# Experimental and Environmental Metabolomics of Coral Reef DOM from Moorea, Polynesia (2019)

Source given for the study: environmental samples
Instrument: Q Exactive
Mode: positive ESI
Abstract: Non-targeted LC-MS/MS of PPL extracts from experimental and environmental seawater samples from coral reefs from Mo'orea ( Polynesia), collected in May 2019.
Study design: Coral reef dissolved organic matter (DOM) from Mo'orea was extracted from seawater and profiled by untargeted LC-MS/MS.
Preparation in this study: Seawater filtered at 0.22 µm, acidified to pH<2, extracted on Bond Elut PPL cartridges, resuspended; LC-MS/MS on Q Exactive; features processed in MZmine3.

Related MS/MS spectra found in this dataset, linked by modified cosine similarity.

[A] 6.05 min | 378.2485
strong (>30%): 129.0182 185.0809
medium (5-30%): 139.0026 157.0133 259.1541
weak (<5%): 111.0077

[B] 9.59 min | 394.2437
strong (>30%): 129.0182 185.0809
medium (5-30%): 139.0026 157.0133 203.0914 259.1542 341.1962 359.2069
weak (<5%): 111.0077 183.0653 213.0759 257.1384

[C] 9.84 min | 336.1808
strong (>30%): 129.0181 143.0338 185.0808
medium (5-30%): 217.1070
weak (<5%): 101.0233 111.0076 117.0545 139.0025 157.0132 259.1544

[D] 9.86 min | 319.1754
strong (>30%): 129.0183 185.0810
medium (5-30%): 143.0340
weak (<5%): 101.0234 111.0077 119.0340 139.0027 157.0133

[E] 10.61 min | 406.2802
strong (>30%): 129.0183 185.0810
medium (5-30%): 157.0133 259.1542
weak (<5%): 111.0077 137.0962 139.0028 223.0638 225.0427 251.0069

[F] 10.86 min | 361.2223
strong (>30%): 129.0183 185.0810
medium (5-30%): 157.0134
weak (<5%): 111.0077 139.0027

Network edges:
F to A: +17.0262, +H3N
A to E: +28.0317, +C2H4
A to B: +15.9952, +O
C to A: +42.0677, +H10O2
D to F: +42.0469, +C3H6

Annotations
A: C18H32O7, seen as [M+NH4]+. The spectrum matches Tributyl citrate, CCCCOC(=O)CC(O)(CC(=O)OCCCC)C(=O)OCCCC (MSI level 2). Belongs to Organic acids and derivatives / Carboxylic acids and derivatives.
F: Neutral formula C18H32O7 ([M+H]+); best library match Tributyl citrate, SMILES CCCCOC(=O)CC(O)(CC(=O)OCCCC)C(=O)OCCCC. (Organic acids and derivatives / Carboxylic acids and derivatives)
E: Likely formula C20H36O7 ([M+NH4]+, ion C20H40NO7+). Likely class: Carboxylic acids and derivatives.
B: Assigned ions: 359.2069 C18H31O7+, 341.1962 C18H29O6+, 259.1542 C13H23O5+, 185.0809 C9H13O4+, 157.0133 C6H5O5+, 129.0182 C5H5O4+. Likely formula C18H32O8 ([M+NH4]+, ion C18H36NO8+). Likely class: Carboxylic acids and derivatives. Confidence 1.00.
C: Level 4: C18H26NO5+.
D: Fragments: 185.0810 C9H13O4+, 129.0183 C5H5O4+. Likely formula C15H26O7 ([M+H]+, ion C15H27O7+). Likely class: Carboxylic acids and derivatives. Confidence 1.00.
